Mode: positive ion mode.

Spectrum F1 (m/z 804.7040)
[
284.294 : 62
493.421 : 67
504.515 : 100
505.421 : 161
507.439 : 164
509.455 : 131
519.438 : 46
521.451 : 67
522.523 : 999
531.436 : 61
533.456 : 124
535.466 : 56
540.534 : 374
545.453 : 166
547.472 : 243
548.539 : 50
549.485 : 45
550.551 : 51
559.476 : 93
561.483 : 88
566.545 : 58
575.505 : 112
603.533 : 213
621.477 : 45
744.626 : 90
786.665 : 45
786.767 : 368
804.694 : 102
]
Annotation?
Ion formula C50H94NO6+; adduct and structure open. Class: Glycerolipids. (p = 0.98). It comes off at 587 s.
Peaks: m/z 603.533 C39H71O4+ | m/z 575.505 C37H67O4+ | m/z 559.476 C36H63O4+ | m/z 549.485 C35H65O4+ | m/z 548.539 C36H70NO2+ | m/z 547.472 C35H63O4+ | m/z 545.453 C35H61O4+ | m/z 540.534 C34H70NO3+ | m/z 533.456 C34H61O4+ | m/z 522.523 C34H68NO2+ | m/z 519.438 C33H59O4+ | m/z 509.455 C32H61O4+ | m/z 507.439 C32H59O4+ | m/z 504.515 C34H66NO+ | m/z 284.294 C18H38NO+

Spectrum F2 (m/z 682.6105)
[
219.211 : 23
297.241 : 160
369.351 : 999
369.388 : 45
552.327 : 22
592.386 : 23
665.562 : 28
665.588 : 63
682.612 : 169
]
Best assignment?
[M+NH4]+ of CE 18:2;O, C45H76O3. (p = 0.96). It comes off at 577 s.
Peaks: m/z 682.612 precursor | m/z 665.588 C45H77O3+ (NH3 lost) | m/z 369.351 C27H45+ | m/z 297.241 C18H33O3+

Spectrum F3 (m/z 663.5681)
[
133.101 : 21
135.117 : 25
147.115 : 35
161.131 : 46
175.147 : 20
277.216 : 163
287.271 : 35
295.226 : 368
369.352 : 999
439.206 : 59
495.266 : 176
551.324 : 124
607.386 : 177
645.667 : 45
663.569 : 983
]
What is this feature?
Ion formula C45H75O3+; adduct and structure open. Another ion of the same compound would help confirm this. (p = 0.94). It comes off at 562 s.
Peaks: m/z 663.569 precursor | m/z 369.352 C27H45+ | m/z 295.226 C18H31O3+ | m/z 277.216 C18H29O2+

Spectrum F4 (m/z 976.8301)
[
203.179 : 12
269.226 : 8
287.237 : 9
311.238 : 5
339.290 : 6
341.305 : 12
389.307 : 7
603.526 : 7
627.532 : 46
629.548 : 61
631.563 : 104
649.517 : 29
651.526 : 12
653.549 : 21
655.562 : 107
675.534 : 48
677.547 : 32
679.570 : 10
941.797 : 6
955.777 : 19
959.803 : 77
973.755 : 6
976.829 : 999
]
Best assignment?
Lipid: TG 60:8 (C63H106O6, [M+NH4]+). Only the total of carbons and double bonds is known. It comes off at 631 s.
Peaks: m/z 976.829 precursor | m/z 959.803 C63H107O6+ (NH3 lost) | m/z 941.797 C63H105O5+ (H2O + NH3 lost) | m/z 679.570 C45H75O4+ | m/z 677.547 C45H73O4+ | m/z 675.534 C45H71O4+ | m/z 655.562 C43H75O4+ | m/z 653.549 C43H73O4+ | m/z 651.526 C42H69NO4+• | m/z 649.517 C43H69O4+ | m/z 631.563 C41H75O4+ | m/z 629.548 C41H73O4+ | m/z 627.532 C41H71O4+ | m/z 389.307 C25H41O3+ | m/z 341.305 C21H41O3+ | m/z 339.290 C21H39O3+ | m/z 311.238 C22H31O+ | m/z 287.237 C20H31O+ | m/z 269.226 C20H29+ | m/z 203.179 C15H23+

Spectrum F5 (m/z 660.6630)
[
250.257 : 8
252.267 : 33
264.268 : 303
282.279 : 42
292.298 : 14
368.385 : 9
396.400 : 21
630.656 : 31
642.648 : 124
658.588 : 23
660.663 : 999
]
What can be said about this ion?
Ion formula C44H86NO2+; adduct and structure open. Class: Sphingolipids. (p = 1.00). It comes off at 559 s.
Peaks: m/z 660.663 precursor | m/z 630.656 C43H84NO+ (CH2O lost) | m/z 292.298 C20H38N+ | m/z 282.279 C18H36NO+ | m/z 264.268 C18H34N+ | m/z 252.267 C17H34N+

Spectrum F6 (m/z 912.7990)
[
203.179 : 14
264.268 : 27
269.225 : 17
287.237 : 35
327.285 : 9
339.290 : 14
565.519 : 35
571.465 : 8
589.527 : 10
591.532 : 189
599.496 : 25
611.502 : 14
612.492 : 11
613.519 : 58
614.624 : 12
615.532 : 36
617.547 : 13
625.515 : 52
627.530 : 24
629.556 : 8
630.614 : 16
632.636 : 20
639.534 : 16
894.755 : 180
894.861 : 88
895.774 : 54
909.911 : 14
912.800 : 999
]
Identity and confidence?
Lipid: TG 55:5 (C58H102O6, [M+NH4]+). It comes off at 630 s.
Peaks: m/z 912.800 precursor | m/z 895.774 C58H103O6+ (NH3 lost) | m/z 639.534 C42H71O4+ | m/z 632.636 C42H82NO2+ | m/z 617.547 C40H73O4+ | m/z 615.532 C40H71O4+ | m/z 614.624 C42H80NO+ | m/z 613.519 C40H69O4+ | m/z 611.502 C40H67O4+ | m/z 591.532 C38H71O4+ | m/z 565.519 C36H69O4+ | m/z 339.290 C21H39O3+ | m/z 287.237 C20H31O+ | m/z 269.225 C20H29+ | m/z 264.268 C18H34N+ | m/z 203.179 C15H23+

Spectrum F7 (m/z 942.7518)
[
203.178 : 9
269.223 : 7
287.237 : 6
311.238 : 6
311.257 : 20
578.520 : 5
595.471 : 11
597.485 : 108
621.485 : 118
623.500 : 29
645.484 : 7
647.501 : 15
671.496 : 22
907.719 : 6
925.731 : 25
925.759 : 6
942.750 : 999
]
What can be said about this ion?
triacylglycerol; TG 58:11; C61H96O6; [M+NH4]+. It comes off at 588 s.
Peaks: m/z 942.750 precursor | m/z 925.731 C61H97O6+ (NH3 lost) | m/z 907.719 C61H95O5+ (H2O + NH3 lost) | m/z 647.501 C43H67O4+ | m/z 645.484 C43H65O4+ | m/z 623.500 C41H67O4+ | m/z 621.485 C41H65O4+ | m/z 597.485 C39H65O4+ | m/z 595.471 C39H63O4+ | m/z 311.257 C19H35O3+ | m/z 311.238 C22H31O+ | m/z 287.237 C20H31O+

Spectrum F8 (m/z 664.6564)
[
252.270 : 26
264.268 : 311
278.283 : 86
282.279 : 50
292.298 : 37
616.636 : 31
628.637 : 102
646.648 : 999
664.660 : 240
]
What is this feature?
Level 3: Cer 18:1;O2/25:0 | C43H85NO3 | [M+H]+. It comes off at 544 s.
Peaks: m/z 664.660 precursor | m/z 646.648 C43H84NO2+ (H2O lost) | m/z 628.637 C43H82NO+ (2 H2O lost) | m/z 282.279 C18H36NO+ | m/z 278.283 C19H36N+ | m/z 264.268 C18H34N+

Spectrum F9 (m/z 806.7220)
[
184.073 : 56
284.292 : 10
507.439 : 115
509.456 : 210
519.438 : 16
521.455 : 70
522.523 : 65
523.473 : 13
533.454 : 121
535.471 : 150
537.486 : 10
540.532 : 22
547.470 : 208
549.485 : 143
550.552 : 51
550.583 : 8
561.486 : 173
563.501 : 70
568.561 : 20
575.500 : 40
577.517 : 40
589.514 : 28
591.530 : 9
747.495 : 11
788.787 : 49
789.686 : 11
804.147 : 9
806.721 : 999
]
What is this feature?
Ion formula C50H96NO6+; adduct and structure open. Class: Glycerolipids. (p = 1.00). It comes off at 600 s.
Peaks: m/z 806.721 precursor | m/z 577.517 C37H69O4+ | m/z 563.501 C36H67O4+ | m/z 561.486 C36H65O4+ | m/z 549.485 C35H65O4+ | m/z 547.470 C35H63O4+ | m/z 537.486 C34H65O4+ | m/z 535.471 C34H63O4+ | m/z 533.454 C34H61O4+ | m/z 523.473 C33H63O4+ | m/z 522.523 C34H68NO2+ | m/z 521.455 C33H61O4+ | m/z 519.438 C33H59O4+ | m/z 509.456 C32H61O4+ | m/z 507.439 C32H59O4+ | m/z 184.073 C9H12O4+•

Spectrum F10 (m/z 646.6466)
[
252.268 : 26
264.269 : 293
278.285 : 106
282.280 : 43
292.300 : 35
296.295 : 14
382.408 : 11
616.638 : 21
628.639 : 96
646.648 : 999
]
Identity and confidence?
Ion formula C43H84NO2+; adduct and structure open. Class: Sphingolipids. (p = 0.99). It comes off at 544 s.
Peaks: m/z 646.648 precursor | m/z 628.639 C43H82NO+ (H2O lost) | m/z 616.638 C42H82NO+ (CH2O lost) | m/z 296.295 C19H38NO+ | m/z 292.300 C20H38N+ | m/z 282.280 C18H36NO+ | m/z 278.285 C19H36N+ | m/z 264.269 C18H34N+ | m/z 252.268 C17H34N+

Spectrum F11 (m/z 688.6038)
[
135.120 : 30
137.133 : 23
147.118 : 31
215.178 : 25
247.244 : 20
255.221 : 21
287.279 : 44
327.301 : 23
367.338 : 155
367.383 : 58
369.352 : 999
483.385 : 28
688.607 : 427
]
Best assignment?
cholesteryl ester; CE 20:5; C47H74O2; [M+NH4]+. It comes off at 625 s.
Peaks: m/z 688.607 precursor | m/z 369.352 C27H45+ | m/z 367.338 C27H43+

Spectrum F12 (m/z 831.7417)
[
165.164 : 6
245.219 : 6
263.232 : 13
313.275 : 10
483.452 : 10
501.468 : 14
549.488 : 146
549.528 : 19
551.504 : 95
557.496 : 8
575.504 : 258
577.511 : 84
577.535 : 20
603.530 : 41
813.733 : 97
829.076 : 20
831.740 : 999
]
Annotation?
C53H99O6+; most likely C53H98O6 as [M+H]+. No structure assigned. Class: Glycerolipids. (p = 0.96). It comes off at 622 s.
Peaks: m/z 831.740 precursor | m/z 813.733 C53H97O5+ (H2O lost) | m/z 575.504 C37H67O4+ | m/z 551.504 C35H67O4+ | m/z 549.528 C36H69O3+ | m/z 549.488 C35H65O4+ | m/z 501.468 C34H61O2+

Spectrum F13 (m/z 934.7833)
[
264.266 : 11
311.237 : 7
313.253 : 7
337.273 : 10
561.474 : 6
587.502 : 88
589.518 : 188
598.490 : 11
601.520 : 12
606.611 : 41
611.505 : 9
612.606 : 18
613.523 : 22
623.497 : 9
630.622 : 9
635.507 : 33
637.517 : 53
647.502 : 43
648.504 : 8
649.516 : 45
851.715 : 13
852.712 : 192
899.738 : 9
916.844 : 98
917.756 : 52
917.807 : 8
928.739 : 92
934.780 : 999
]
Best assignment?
Ion formula C60H104NO6+; adduct and structure open. (p = 0.99). It comes off at 609 s.
Peaks: m/z 934.780 precursor | m/z 917.756 C60H101O6+ (NH3 lost) | m/z 852.712 C54H94NO6+ (C6H10 lost) | m/z 851.715 C55H95O6+ (C5H9N lost) | m/z 649.516 C43H69O4+ | m/z 647.502 C43H67O4+ | m/z 637.517 C42H69O4+ | m/z 635.507 C42H67O4+ | m/z 630.622 C42H80NO2+ | m/z 611.505 C40H67O4+ | m/z 606.611 C44H78+• | m/z 601.520 C39H69O4+ | m/z 589.518 C38H69O4+ | m/z 587.502 C38H67O4+ | m/z 337.273 C21H37O3+

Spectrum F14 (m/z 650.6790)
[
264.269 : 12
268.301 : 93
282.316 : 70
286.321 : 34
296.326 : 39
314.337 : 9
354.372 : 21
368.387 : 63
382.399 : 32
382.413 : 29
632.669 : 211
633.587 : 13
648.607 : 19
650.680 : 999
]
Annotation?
C43H88NO2+; most likely C43H87NO2 as [M+H]+. No structure assigned. Class: Sphingolipids. (p = 0.90). It comes off at 567 s.
Ranked candidates for C43H87NO2 [M+H]+: CCCCCCCCCCCCCCCCCCCCCCCC(=O)NC(CC)C(O)CCCCCCCCCCCCCCC (in silico): 0.08 | CCCCCCCCCCCCCCCCCCCCCCCC(=O)NC(C)C(O)CCCCCCCCCCCCCCCC (in silico): 0.07 | something else: 0.85
Peaks: m/z 650.680 precursor | m/z 632.669 C43H86NO+ (H2O lost) | m/z 368.387 C24H50NO+ | m/z 354.372 C23H48NO+ | m/z 282.316 C19H40N+ | m/z 268.301 C18H38N+ | m/z 264.269 C18H34N+

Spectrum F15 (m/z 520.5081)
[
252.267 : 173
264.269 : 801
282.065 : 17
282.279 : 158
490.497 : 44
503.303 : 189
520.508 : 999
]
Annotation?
Head-group and chain ions give ceramide: Cer 18:1;O2/16:0, C34H67NO3, [M+H-H2O]+. Double-bond positions are not determined. It comes off at 569 s.
Peaks: m/z 520.508 precursor | m/z 490.497 C33H64NO+ (CH2O lost) | m/z 282.279 C18H36NO+ | m/z 264.269 C18H34N+ | m/z 252.267 C17H34N+

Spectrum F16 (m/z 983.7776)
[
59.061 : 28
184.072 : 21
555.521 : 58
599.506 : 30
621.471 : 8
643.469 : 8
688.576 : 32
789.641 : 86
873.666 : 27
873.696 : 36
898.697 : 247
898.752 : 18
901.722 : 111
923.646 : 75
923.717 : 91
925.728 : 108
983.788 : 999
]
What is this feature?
Ion formula C63H103N2O6+; adduct and structure open. Another ion of the same compound would help confirm this. (p = 0.94). It comes off at 589 s.
Peaks: m/z 983.788 precursor | m/z 925.728 C61H97O6+ (C2H6N2 lost) | m/z 923.717 C61H95O6+ (C2H8N2 lost) | m/z 901.722 C61H93N2O3+ (C2H10O3 lost) | m/z 898.697 C58H92NO6+ (C5H11N lost) | m/z 873.696 C57H93O6+ (C6H10N2 lost) | m/z 789.641 C52H85O5+ (C11H18N2O lost) | m/z 599.506 C39H67O4+ | m/z 59.061 C2H7N2+

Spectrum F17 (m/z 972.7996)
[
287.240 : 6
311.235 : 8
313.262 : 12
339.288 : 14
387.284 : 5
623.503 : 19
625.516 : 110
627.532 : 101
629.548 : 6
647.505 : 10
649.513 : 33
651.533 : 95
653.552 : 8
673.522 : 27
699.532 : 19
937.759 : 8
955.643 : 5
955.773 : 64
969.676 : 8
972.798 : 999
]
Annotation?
triacylglycerol; TG 60:10; C63H102O6; [M+NH4]+. It comes off at 611 s.
Peaks: m/z 972.798 precursor | m/z 955.773 C63H103O6+ (NH3 lost) | m/z 937.759 C63H101O5+ (H2O + NH3 lost) | m/z 699.532 C47H71O4+ | m/z 673.522 C45H69O4+ | m/z 653.552 C43H73O4+ | m/z 651.533 C43H71O4+ | m/z 647.505 C43H67O4+ | m/z 629.548 C41H73O4+ | m/z 627.532 C41H71O4+ | m/z 625.516 C41H69O4+ | m/z 623.503 C41H67O4+ | m/z 339.288 C21H39O3+

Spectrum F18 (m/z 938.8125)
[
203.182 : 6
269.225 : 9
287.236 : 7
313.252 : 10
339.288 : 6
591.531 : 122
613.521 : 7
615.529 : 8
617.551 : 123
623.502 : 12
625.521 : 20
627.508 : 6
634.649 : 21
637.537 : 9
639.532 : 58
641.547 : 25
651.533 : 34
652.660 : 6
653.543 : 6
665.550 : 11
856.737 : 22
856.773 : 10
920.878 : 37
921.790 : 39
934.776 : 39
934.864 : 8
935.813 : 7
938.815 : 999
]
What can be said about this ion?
Level 3: TG 57:6 | C60H104O6 | [M+NH4]+. It comes off at 631 s.
Peaks: m/z 938.815 precursor | m/z 921.790 C60H105O6+ (NH3 lost) | m/z 856.773 C55H102NO5+ (C5H6O lost) | m/z 856.737 C54H98NO6+ (C6H10 lost) | m/z 665.550 C44H73O4+ | m/z 652.660 C42H86NO3+ | m/z 651.533 C43H71O4+ | m/z 641.547 C42H73O4+ | m/z 639.532 C42H71O4+ | m/z 637.537 C39H73O6+ | m/z 634.649 C42H84NO2+ | m/z 625.521 C41H69O4+ | m/z 623.502 C41H67O4+ | m/z 617.551 C40H73O4+ | m/z 613.521 C40H69O4+ | m/z 591.531 C38H71O4+ | m/z 339.288 C21H39O3+ | m/z 313.252 C22H33O+ | m/z 287.236 C20H31O+

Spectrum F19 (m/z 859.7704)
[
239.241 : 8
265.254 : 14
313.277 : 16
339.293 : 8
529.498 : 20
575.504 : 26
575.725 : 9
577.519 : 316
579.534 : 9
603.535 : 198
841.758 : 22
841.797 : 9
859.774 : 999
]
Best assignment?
C55H103O6+; most likely C55H102O6 as [M+H]+. No structure assigned. Class: Glycerolipids. (p = 0.99). It comes off at 637 s.
Peaks: m/z 859.774 precursor | m/z 603.535 C39H71O4+ | m/z 577.519 C37H69O4+ | m/z 575.504 C37H67O4+ | m/z 529.498 C36H65O2+ | m/z 265.254 C18H33O+

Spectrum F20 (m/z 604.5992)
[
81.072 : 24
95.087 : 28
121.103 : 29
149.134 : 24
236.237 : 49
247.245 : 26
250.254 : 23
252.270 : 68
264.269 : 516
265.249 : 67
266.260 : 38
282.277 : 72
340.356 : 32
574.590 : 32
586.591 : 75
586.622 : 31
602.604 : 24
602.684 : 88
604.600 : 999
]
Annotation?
Fragments are those of a ceramide. Mass fits Cer 18:1;O2/22:0, C40H79NO3, as [M+H-H2O]+. It comes off at 617 s.
Peaks: m/z 604.600 precursor | m/z 586.591 C40H76NO+ (H2O lost) | m/z 574.590 C39H76NO+ (CH2O lost) | m/z 340.356 C22H46NO+ | m/z 264.269 C18H34N+ | m/z 252.270 C17H34N+ | m/z 250.254 C17H32N+ | m/z 236.237 C16H30N+ | m/z 149.134 C11H17+

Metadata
Species named by the depositors: Homo sapiens/Rattus norvegicus
Method: QTOF positive mode
Dataset: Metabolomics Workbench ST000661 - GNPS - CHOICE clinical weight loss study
